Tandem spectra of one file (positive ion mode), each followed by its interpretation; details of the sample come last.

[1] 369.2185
162.091[999] C10H12NO+, 231.148[281] C14H19N2O+, 105.034[180] C7H5O+, 163.096[87], 232.154[65],
134.061[35]
ID: C22H29N2O3+; most likely C22H28N2O3 as [M+H]+. No structure assigned. Estimated probability 0.98. Eluted at 3.4 min.

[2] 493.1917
165.091[999] C10H13O2+, 161.096[953] C11H13O+, 137.096[559] C9H13O+, 207.101[409] C12H15O3+, 189.090[243] C12H13O2+,
162.100[147], 166.094[138], 147.079[109] C10H11O+, 141.019[94] C6H5O4+, 225.112[79] C12H17O4+
ID: Composition C21H33O13+; not identified further. Estimated probability 0.93. Eluted at 3.7 min.

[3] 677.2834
627.245[999] C34H35N4O8+ (loss of CH6O2), 474.165[957] C26H24N3O6+, 325.119[522] C18H17N2O4+, 204.065[449] C11H10NO3+, 303.136[368],
628.246[295], 475.172[280], 166.086[253] C9H12NO2+, 506.191[225] C27H28N3O7+, 285.127[223] C21H17O+
ID: C35H41N4O10+; most likely C35H40N4O10 as [M+H]+. No structure assigned. Likely class: Tetrapyrroles and derivatives. Estimated probability 0.99. Eluted at 4.5 min.
Ranked candidates for C35H40N4O10 [M+H]+: Ep-PxB-3, COC(=O)C1C(=O)c2c([nH]c(Cc3[nH]c(C=O)c(C)c3CCO)c2C)C1c1[nH]c(C=C2NC(=O)C(C(O)CO)=C2C)c(C)c1CCC(=O)O (in silico) (0.11); something else (0.89)

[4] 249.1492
145.102[999] C11H13+, 105.071[409] C8H9+, 143.086[302] C11H11+, 130.078[287], 119.086[285] C9H11+,
117.071[215] C9H9+, 131.086[215] C10H11+, 173.096[189] C12H13O+ (loss of C3H8O2), 146.104[187], 185.133[165] C14H17+ (loss of CH2O2 + H2O)
ID: C15H21O3+; most likely C15H20O3 as [M+H]+. No structure assigned. Likely class: Prenol lipids. Estimated probability 0.90. Eluted at 5.4 min.

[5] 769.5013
195.003[999] C3H9NaO6P+, 769.506[312] C40H75NaO10P+ precursor, 575.504[175], 184.073[152], 629.549[130] C39H74NaO4+,
597.489[123], 576.508[118], 577.519[63], 630.549[60], 579.535[51]
ID: Tentative composition C40H75NaO10P+. Eluted at 9.6 min.

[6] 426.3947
165.091[999] C10H13O2+, 408.384[219] C26H50NO2+ (loss of H2O), 104.071[199] C4H10NO2+, 177.091[173], 86.061[170] C4H8NO+,
205.122[141], 191.107[133], 163.112[129] C11H15O+, 149.097[106] C10H13O+, 164.082[106]
ID: Level 4: C26H51NO3 | [M+H]+. Eluted at 10.0 min.

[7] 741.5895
184.073[999] C5H15NO4P+, 603.534[966], 604.536[283], 306.280[245] C20H36NO+, 601.522[200],
575.503[193], 308.298[165], 337.275[130], 599.502[69], 263.241[68]
ID: Formula only (level 4): ion C42H82N2O6P+; adduct uncertain. Eluted at 10.0 min.

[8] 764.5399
575.504[999] C37H67O4+, 195.003[783], 184.073[697] C5H15NO4P+, 576.508[375], 577.517[174] C37H69O4+,
227.130[170] C12H19O4+, 597.489[130], 483.363[116] C28H52O4P+, 509.381[104] C30H53O6+, 185.076[95]
ID: Composition C40H79NO10P+; not identified further. Likely class: Glycerophospholipids. Estimated probability 0.98. Eluted at 10.1 min.

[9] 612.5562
576.535[999] C37H70NO3+ (loss of 2 H2O), 594.551[483] C37H72NO4+ (loss of H2O), 90.056[457] C3H8NO2+, 577.535[370], 505.505[197],
595.548[159], 487.486[157] C34H63O+, 109.101[146] C8H13+, 558.530[140] C37H68NO2+ (loss of 3 H2O), 97.102[133] C7H13+
ID: C37H74NO5+; most likely C37H73NO5 as [M+H]+. No structure assigned. Estimated probability 0.97. Eluted at 10.5 min.

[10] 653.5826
532.508[999] C35H66NO2+, 175.109[960] C7H15N2O3+, 635.573[628] C39H75N2O4+ (loss of H2O), 533.513[436], 140.071[369] C7H10NO2+,
636.574[289], 490.498[254] C33H64NO+, 157.097[250] C7H13N2O2+, 461.473[221] C32H61O+, 158.082[198] C7H12NO3+
ID: C39H77N2O5+; most likely C39H76N2O5 as [M+H]+. No structure assigned. Estimated probability 0.97. Eluted at 10.5 min.

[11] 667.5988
546.524[999] C36H68NO2+, 175.108[774] C7H15N2O3+, 649.588[678] C40H77N2O4+ (loss of H2O), 547.528[378], 140.070[329] C7H10NO2+,
650.591[317], 157.097[200] C7H13N2O2+, 631.578[198] C40H75N2O3+ (loss of 2 H2O), 504.515[197] C34H66NO+, 158.081[171] C7H12NO3+
ID: C40H79N2O5+; most likely C40H78N2O5 as [M+H]+. No structure assigned. Estimated probability 0.97. Eluted at 10.7 min.

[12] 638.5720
531.515[999] C36H67O2+, 602.552[939] C39H72NO3+ (loss of 2 H2O), 90.056[888] C3H8NO2+, 620.563[718] C39H74NO4+ (loss of H2O), 95.086[474] C7H11+,
513.504[462] C36H65O+, 532.517[458], 603.557[339], 621.568[311], 464.413[308] C29H54NO3+
ID: C39H76NO5+; most likely C39H75NO5 as [M+H]+. No structure assigned. Estimated probability 0.83. Eluted at 10.9 min.

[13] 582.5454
564.536[999] C36H70NO3+ (loss of H2O), 546.522[804] C36H68NO2+ (loss of 2 H2O), 90.056[768] C3H8NO2+, 565.535[432], 475.486[399] C33H63O+,
547.527[328], 504.511[280] C34H66NO+ (loss of C2H6O3), 476.499[158], 505.520[150], 558.018[80]
ID: C36H72NO4+; most likely C36H71NO4 as [M+H]+. No structure assigned. Estimated probability 0.92. Eluted at 10.9 min.

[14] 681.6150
560.542[999] C37H70NO2+, 663.605[797] C41H79N2O4+ (loss of H2O), 175.108[697] C7H15N2O3+, 561.546[360], 140.070[346] C7H10NO2+,
664.607[342], 157.097[185] C7H13N2O2+, 645.592[180] C41H77N2O3+ (loss of 2 H2O), 489.503[179] C34H65O+, 518.530[169] C35H68NO+
ID: C41H81N2O5+; most likely C41H80N2O5 as [M+H]+. No structure assigned. Estimated probability 0.95. Eluted at 11.0 min.

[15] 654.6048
618.584[999] C40H76NO3+ (loss of 2 H2O), 104.071[584] C4H10NO2+, 619.586[473], 636.591[390] C40H78NO4+ (loss of H2O), 86.060[233] C4H8NO+,
600.571[198] C40H74NO2+ (loss of 3 H2O), 637.598[184], 515.523[157], 532.548[152] C36H70NO+, 601.577[139] C37H77O5+ (loss of C3H3N)
ID: C40H80NO5+; most likely C40H79NO5 as [M+H]+. No structure assigned. Estimated probability 0.98. Eluted at 11.1 min.

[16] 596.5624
578.552[999] C37H72NO3+ (loss of H2O), 560.541[984] C37H70NO2+ (loss of 2 H2O), 90.056[702] C3H8NO2+, 518.531[500] C35H68NO+ (loss of C2H6O3), 489.501[498] C34H65O+,
579.555[481], 561.547[474], 490.502[224], 580.564[138], 111.117[133] C8H15+
ID: C37H74NO4+; most likely C37H73NO4 as [M+H]+. No structure assigned. Estimated probability 0.98. Eluted at 11.3 min.

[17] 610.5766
592.565[999] C38H74NO3+ (loss of H2O), 574.558[742] C38H72NO2+ (loss of 2 H2O), 90.055[674] C3H8NO2+, 593.569[493], 575.558[399],
503.519[242] C35H67O+, 532.544[234] C36H70NO+ (loss of C2H6O3), 590.544[142], 533.551[134], 608.561[124]
ID: C38H76NO4+; most likely C38H75NO4 as [M+H]+. No structure assigned. Estimated probability 0.93. Eluted at 11.6 min.

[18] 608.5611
590.552[999] C38H72NO3+ (loss of H2O), 104.071[863] C4H10NO2+, 572.542[666] C38H70NO2+ (loss of 2 H2O), 86.061[419] C4H8NO+, 591.554[362],
573.540[294], 487.488[278] C34H63O+, 608.561[184] C38H74NO4+ precursor, 592.563[157], 448.416[155] C29H54NO2+
ID: Composition C38H74NO4+; not identified further. Estimated probability 0.99. Eluted at 11.7 min.

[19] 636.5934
618.583[999] C40H76NO3+ (loss of H2O), 104.071[791] C4H10NO2+, 600.574[664] C40H74NO2+ (loss of 2 H2O), 619.586[437], 86.061[382] C4H8NO+,
601.576[280], 515.516[218] C36H67O+, 636.593[170] C40H78NO4+ precursor, 620.591[147], 492.439[134] C31H58NO3+
ID: Composition C40H78NO4+; not identified further. Estimated probability 0.99. Eluted at 12.5 min.

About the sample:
Source given for the study: food metagenome
Mass spectrometer: maXis
Study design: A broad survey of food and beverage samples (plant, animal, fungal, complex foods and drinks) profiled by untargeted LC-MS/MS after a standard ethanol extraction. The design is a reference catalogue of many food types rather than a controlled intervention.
Extract: ethanol-water (19:1)
Material: Lentils_dry_cooked_NS_as_to_fat_added_in_cooking
Method: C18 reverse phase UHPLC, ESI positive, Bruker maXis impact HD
Food category: food_source_plant
Setting: solid material, frozen
Title: GFOP - Food - Beverage - Data set 1
